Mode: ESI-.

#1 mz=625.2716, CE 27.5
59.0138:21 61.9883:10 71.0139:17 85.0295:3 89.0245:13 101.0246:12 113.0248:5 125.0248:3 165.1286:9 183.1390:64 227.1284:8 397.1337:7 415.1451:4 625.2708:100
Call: Ion formula C27H45O16-; adduct and structure open.
Peaks:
  59.0138 C2H3O2-
  71.0139 C3H3O2-
  85.0295 C4H5O2-
  89.0245 C3H5O3-
  101.0246 C4H5O3-
  113.0248 C5H5O3-
  125.0248 C6H5O3-
  165.1286 C11H17O-
  183.1390 C11H19O2-
  625.2708 C27H45O16- (precursor)

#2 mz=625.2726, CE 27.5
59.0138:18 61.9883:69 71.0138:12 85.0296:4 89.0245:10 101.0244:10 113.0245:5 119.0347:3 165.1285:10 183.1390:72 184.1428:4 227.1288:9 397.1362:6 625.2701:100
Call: Ion formula C27H45O16-; adduct and structure open.
Peaks:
  59.0138 C2H3O2-
  71.0138 C3H3O2-
  85.0296 C4H5O2-
  89.0245 C3H5O3-
  101.0244 C4H5O3-
  113.0245 C5H5O3-
  119.0347 C4H7O4-
  165.1285 C11H17O-
  183.1390 C11H19O2-
  227.1288 C12H19O4-
  397.1362 C15H25O12-
  625.2701 C27H45O16- (precursor)

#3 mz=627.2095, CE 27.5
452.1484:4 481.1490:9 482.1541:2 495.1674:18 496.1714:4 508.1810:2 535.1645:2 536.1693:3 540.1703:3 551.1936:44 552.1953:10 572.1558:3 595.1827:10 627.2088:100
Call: Unknown.

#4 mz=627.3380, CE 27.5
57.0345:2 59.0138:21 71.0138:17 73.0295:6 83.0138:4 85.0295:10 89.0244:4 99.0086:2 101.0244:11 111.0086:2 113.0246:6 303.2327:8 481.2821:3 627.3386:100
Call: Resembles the [M-H]- spectrum of Steviolbioside (C=C1CC23CCC4C(C)(C(=O)O)CCCC4(C)C2CCC1(OC1OC(CO)C(O)C(O)C1OC1OC(CO)C(O)C(O)C1O)C3, m/z 641.3179); the precursor differs by +H2 -O. That gives C32H52O12 ([M-H]-). The formula is firmer than the structure.
Peaks:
  57.0345 C3H5O-
  59.0138 C2H3O2-
  71.0138 C3H3O2-
  73.0295 C3H5O2-
  83.0138 C4H3O2-
  85.0295 C4H5O2-
  89.0244 C3H5O3-
  101.0244 C4H5O3-
  113.0246 C5H5O3-
  627.3386 C32H51O12- (precursor)

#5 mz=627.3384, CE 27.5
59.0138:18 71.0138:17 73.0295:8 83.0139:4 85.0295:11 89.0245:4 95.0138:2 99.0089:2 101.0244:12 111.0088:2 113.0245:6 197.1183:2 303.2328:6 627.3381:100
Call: Ion C32H51O12-, likely [M-H]- of C32H52O12; structure open.
Peaks:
  59.0138 C2H3O2-
  71.0138 C3H3O2-
  73.0295 C3H5O2-
  83.0139 C4H3O2-
  85.0295 C4H5O2-
  89.0245 C3H5O3-
  95.0138 C5H3O2-
  99.0089 C4H3O3-
  101.0244 C4H5O3-
  111.0088 C5H3O3-
  113.0245 C5H5O3-
  197.1183 C11H17O3-
  627.3381 C32H51O12- (precursor)

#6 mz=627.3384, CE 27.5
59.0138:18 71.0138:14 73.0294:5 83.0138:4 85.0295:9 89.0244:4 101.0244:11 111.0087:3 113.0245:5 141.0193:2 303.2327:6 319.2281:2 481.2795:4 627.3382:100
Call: Ion C32H51O12-, likely [M-H]- of C32H52O12; structure open.
Peaks:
  59.0138 C2H3O2-
  71.0138 C3H3O2-
  73.0294 C3H5O2-
  83.0138 C4H3O2-
  85.0295 C4H5O2-
  89.0244 C3H5O3-
  101.0244 C4H5O3-
  111.0087 C5H3O3-
  113.0245 C5H5O3-
  141.0193 C6H5O4-
  319.2281 C20H31O3-
  627.3382 C32H51O12- (precursor)

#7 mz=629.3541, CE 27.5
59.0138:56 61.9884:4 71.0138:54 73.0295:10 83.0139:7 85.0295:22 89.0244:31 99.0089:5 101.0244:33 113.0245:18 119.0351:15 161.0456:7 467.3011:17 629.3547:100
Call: Ion C32H53O12-, likely [M-H]- of C32H54O12; structure open.
Peaks:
  59.0138 C2H3O2-
  71.0138 C3H3O2-
  73.0295 C3H5O2-
  83.0139 C4H3O2-
  85.0295 C4H5O2-
  89.0244 C3H5O3-
  99.0089 C4H3O3-
  101.0244 C4H5O3-
  113.0245 C5H5O3-
  119.0351 C4H7O4-
  161.0456 C6H9O5-
  629.3547 C32H53O12- (precursor)

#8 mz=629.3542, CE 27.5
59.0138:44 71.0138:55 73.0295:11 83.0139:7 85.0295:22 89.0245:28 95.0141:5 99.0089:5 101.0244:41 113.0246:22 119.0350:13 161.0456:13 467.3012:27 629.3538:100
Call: Ion formula C32H53O12-; adduct and structure open.
Peaks:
  59.0138 C2H3O2-
  71.0138 C3H3O2-
  73.0295 C3H5O2-
  83.0139 C4H3O2-
  85.0295 C4H5O2-
  89.0245 C3H5O3-
  95.0141 C5H3O2-
  99.0089 C4H3O3-
  101.0244 C4H5O3-
  113.0246 C5H5O3-
  119.0350 C4H7O4-
  161.0456 C6H9O5-
  467.3012 C26H43O7-
  629.3538 C32H53O12- (precursor)

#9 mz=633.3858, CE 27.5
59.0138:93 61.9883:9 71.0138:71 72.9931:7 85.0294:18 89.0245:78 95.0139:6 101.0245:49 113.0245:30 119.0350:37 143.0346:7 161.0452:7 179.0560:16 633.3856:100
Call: Ion formula C32H57O12-; adduct and structure open.
Peaks:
  59.0138 C2H3O2-
  71.0138 C3H3O2-
  72.9931 C2HO3-
  85.0294 C4H5O2-
  89.0245 C3H5O3-
  95.0139 C5H3O2-
  101.0245 C4H5O3-
  113.0245 C5H5O3-
  119.0350 C4H7O4-
  143.0346 C6H7O4-
  161.0452 C6H9O5-
  179.0560 C6H11O6-
  633.3856 C32H57O12- (precursor)

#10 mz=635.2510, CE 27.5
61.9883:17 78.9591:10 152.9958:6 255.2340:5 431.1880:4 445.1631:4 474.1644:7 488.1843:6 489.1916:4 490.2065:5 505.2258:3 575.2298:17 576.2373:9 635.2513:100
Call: Ion formula C36H35N4O7-; adduct and structure open.
Peaks:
  488.1843 C27H26N3O6-
  490.2065 C35H26N2O-•
  575.2298 C34H31N4O5- (loss of C2H4O2)
  635.2513 C36H35N4O7- (precursor)

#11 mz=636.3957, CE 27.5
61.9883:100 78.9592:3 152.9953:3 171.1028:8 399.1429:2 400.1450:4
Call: No annotation.

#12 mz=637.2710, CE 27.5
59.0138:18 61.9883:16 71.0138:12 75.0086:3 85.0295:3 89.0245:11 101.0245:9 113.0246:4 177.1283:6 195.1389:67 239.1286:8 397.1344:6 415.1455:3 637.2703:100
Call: Ion formula C28H45O16-; adduct and structure open.
Peaks:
  59.0138 C2H3O2-
  71.0138 C3H3O2-
  75.0086 C2H3O3-
  85.0295 C4H5O2-
  89.0245 C3H5O3-
  101.0245 C4H5O3-
  113.0246 C5H5O3-
  177.1283 C12H17O-
  195.1389 C12H19O2-
  415.1455 C15H27O13-
  637.2703 C28H45O16- (precursor)

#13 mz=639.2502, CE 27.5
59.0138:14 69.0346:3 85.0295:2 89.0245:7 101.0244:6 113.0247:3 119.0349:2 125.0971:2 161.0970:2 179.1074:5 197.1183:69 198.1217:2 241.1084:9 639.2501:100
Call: Ion C27H43O17-, likely [M-H]- of C27H44O17; structure open.
Peaks:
  59.0138 C2H3O2-
  89.0245 C3H5O3-
  101.0244 C4H5O3-
  113.0247 C5H5O3-
  179.1074 C11H15O2-
  197.1183 C11H17O3-
  241.1084 C12H17O5-
  639.2501 C27H43O17- (precursor)

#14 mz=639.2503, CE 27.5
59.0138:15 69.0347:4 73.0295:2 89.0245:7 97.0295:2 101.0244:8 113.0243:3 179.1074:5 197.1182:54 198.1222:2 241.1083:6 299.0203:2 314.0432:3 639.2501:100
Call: Ion C27H43O17-, likely [M-H]- of C27H44O17; structure open.
Peaks:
  59.0138 C2H3O2-
  69.0347 C4H5O-
  89.0245 C3H5O3-
  97.0295 C5H5O2-
  101.0244 C4H5O3-
  113.0243 C5H5O3-
  179.1074 C11H15O2-
  197.1182 C11H17O3-
  241.1083 C12H17O5-
  639.2501 C27H43O17- (precursor)

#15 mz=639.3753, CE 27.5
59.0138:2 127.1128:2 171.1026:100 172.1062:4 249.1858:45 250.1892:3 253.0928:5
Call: Not annotated.

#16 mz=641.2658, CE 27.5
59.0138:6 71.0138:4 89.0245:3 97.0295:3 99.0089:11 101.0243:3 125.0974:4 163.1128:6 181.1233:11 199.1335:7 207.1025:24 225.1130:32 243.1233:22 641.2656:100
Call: Ion C27H45O17-, likely [M-H]- of C27H46O17; structure open.
Peaks:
  59.0138 C2H3O2-
  71.0138 C3H3O2-
  89.0245 C3H5O3-
  97.0295 C5H5O2-
  99.0089 C4H3O3-
  101.0243 C4H5O3-
  125.0974 C8H13O-
  163.1128 C11H15O-
  181.1233 C11H17O2-
  207.1025 C12H15O3-
  225.1130 C12H17O4-
  641.2656 C27H45O17- (precursor)

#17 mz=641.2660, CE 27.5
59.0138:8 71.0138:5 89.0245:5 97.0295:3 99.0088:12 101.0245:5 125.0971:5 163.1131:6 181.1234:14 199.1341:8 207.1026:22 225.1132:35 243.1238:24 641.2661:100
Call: Ion formula C27H45O17-; adduct and structure open.
Peaks:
  59.0138 C2H3O2-
  71.0138 C3H3O2-
  89.0245 C3H5O3-
  97.0295 C5H5O2-
  99.0088 C4H3O3-
  101.0245 C4H5O3-
  125.0971 C8H13O-
  163.1131 C11H15O-
  181.1234 C11H17O2-
  199.1341 C11H19O3-
  207.1026 C12H15O3-
  225.1132 C12H17O4-
  243.1238 C12H19O5-
  641.2661 C27H45O17- (precursor)

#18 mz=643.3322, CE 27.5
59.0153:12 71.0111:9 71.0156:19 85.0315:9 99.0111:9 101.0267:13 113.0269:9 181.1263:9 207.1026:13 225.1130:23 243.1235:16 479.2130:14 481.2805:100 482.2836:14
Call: Unassigned.

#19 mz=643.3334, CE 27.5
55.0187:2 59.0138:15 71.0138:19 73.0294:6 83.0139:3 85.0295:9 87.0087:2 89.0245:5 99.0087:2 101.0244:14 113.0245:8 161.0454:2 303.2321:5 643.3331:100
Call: Ion C32H51O13-, likely [M-H]- of C32H52O13; structure open.
Peaks:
  55.0187 C3H3O-
  59.0138 C2H3O2-
  71.0138 C3H3O2-
  73.0294 C3H5O2-
  83.0139 C4H3O2-
  85.0295 C4H5O2-
  87.0087 C3H3O3-
  89.0245 C3H5O3-
  99.0087 C4H3O3-
  101.0244 C4H5O3-
  113.0245 C5H5O3-
  161.0454 C6H9O5-
  643.3331 C32H51O13- (precursor)

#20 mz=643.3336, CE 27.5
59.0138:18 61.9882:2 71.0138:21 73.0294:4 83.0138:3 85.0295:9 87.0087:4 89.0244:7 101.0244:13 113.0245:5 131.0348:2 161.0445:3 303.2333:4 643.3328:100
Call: Ion formula C32H51O13-; adduct and structure open.
Peaks:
  59.0138 C2H3O2-
  71.0138 C3H3O2-
  73.0294 C3H5O2-
  83.0138 C4H3O2-
  85.0295 C4H5O2-
  87.0087 C3H3O3-
  89.0244 C3H5O3-
  101.0244 C4H5O3-
  113.0245 C5H5O3-
  131.0348 C5H7O4-
  303.2333 C20H31O2-
  643.3328 C32H51O13- (precursor)

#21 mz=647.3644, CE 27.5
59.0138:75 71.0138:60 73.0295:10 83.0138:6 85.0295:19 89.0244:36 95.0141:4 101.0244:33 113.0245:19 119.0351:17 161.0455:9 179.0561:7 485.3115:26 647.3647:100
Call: Ion C32H55O13-, likely [M-H]- of C32H56O13; structure open. Likely class: Prenol lipids.
Peaks:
  59.0138 C2H3O2-
  71.0138 C3H3O2-
  73.0295 C3H5O2-
  83.0138 C4H3O2-
  85.0295 C4H5O2-
  89.0244 C3H5O3-
  95.0141 C5H3O2-
  101.0244 C4H5O3-
  113.0245 C5H5O3-
  119.0351 C4H7O4-
  161.0455 C6H9O5-
  179.0561 C6H11O6-
  647.3647 C32H55O13- (precursor)

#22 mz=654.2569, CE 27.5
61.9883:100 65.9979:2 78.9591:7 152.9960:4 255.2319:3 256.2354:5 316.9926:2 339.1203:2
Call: Unknown.

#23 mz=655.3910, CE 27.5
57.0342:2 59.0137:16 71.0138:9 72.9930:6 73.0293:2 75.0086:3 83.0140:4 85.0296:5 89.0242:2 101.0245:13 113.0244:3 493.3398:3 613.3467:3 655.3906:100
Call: Best ion formula, uncertain: C31H59O14-.
Peaks:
  57.0342 C3H5O-
  59.0137 C2H3O2-
  71.0138 C3H3O2-
  72.9930 C2HO3-
  73.0293 C3H5O2-
  75.0086 C2H3O3-
  83.0140 C4H3O2-
  85.0296 C4H5O2-
  89.0242 C3H5O3-
  101.0245 C4H5O3-
  113.0244 C5H5O3-
  493.3398 C25H49O9-
  613.3467 C28H53O14- (loss of C3H6)
  655.3906 C31H59O14- (precursor)

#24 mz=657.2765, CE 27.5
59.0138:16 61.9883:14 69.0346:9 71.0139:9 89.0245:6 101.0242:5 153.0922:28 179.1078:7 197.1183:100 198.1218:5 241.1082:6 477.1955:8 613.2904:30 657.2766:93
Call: Ion formula C31H45O15-; adduct and structure open.
Peaks:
  59.0138 C2H3O2-
  69.0346 C4H5O-
  71.0139 C3H3O2-
  89.0245 C3H5O3-
  101.0242 C4H5O3-
  153.0922 C9H13O2-
  179.1078 C11H15O2-
  197.1183 C11H17O3-
  241.1082 C12H17O5-
  613.2904 C30H45O13- (loss of CO2)
  657.2766 C31H45O15- (precursor)

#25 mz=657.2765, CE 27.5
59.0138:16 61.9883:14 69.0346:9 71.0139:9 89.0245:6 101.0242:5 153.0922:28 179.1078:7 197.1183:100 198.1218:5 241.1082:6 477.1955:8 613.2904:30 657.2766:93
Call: Ion formula C31H45O15-; adduct and structure open.
Peaks:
  59.0138 C2H3O2-
  69.0346 C4H5O-
  71.0139 C3H3O2-
  89.0245 C3H5O3-
  101.0242 C4H5O3-
  153.0922 C9H13O2-
  179.1078 C11H15O2-
  197.1183 C11H17O3-
  241.1082 C12H17O5-
  613.2904 C30H45O13- (loss of CO2)
  657.2766 C31H45O15- (precursor)

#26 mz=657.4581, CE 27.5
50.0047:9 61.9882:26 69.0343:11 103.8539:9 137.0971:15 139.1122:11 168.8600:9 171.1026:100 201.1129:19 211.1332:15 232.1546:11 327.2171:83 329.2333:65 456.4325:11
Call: No annotation.

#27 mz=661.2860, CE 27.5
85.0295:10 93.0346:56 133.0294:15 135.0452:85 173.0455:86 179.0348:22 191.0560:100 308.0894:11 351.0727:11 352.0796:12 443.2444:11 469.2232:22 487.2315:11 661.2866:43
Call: Ion formula C34H45O13-; adduct and structure open.
Peaks:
  85.0295 C4H5O2-
  93.0346 C6H5O-
  133.0294 C8H5O2-
  135.0452 C8H7O2-
  173.0455 C7H9O5-
  179.0348 C9H7O4-
  191.0560 C7H11O6-
  351.0727 C16H15O9-
  443.2444 C26H35O6-
  469.2232 C27H33O7-
  661.2866 C34H45O13- (precursor)

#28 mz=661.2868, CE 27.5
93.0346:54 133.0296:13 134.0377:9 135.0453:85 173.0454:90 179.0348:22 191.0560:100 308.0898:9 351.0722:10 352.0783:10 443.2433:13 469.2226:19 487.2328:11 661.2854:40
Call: Ion C34H45O13-, likely [M-H]- of C34H46O13; structure open.
Peaks:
  93.0346 C6H5O-
  133.0296 C8H5O2-
  135.0453 C8H7O2-
  173.0454 C7H9O5-
  179.0348 C9H7O4-
  191.0560 C7H11O6-
  351.0722 C16H15O9-
  661.2854 C34H45O13- (precursor)

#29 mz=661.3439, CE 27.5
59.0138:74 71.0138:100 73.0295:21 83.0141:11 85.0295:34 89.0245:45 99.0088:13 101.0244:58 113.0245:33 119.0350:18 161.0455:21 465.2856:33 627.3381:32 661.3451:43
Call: Ion C32H53O14-, likely [M-H]- of C32H54O14; structure open.
Peaks:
  59.0138 C2H3O2-
  71.0138 C3H3O2-
  73.0295 C3H5O2-
  83.0141 C4H3O2-
  85.0295 C4H5O2-
  89.0245 C3H5O3-
  99.0088 C4H3O3-
  101.0244 C4H5O3-
  113.0245 C5H5O3-
  119.0350 C4H7O4-
  161.0455 C6H9O5-
  465.2856 C26H41O7-
  661.3451 C32H53O14- (precursor)

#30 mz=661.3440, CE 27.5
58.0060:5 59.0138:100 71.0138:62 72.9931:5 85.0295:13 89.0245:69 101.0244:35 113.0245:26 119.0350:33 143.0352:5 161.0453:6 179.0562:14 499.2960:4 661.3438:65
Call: Ion formula C32H53O14-; adduct and structure open.
Peaks:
  59.0138 C2H3O2-
  71.0138 C3H3O2-
  72.9931 C2HO3-
  85.0295 C4H5O2-
  89.0245 C3H5O3-
  101.0244 C4H5O3-
  113.0245 C5H5O3-
  119.0350 C4H7O4-
  143.0352 C6H7O4-
  161.0453 C6H9O5-
  179.0562 C6H11O6-
  661.3438 C32H53O14- (precursor)

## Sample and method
Source given for the study: Lycium chinense
MS platform: Q Exactive
Study: Reference metabolome of Lycium chinense, several tissues, redundant spectra removed
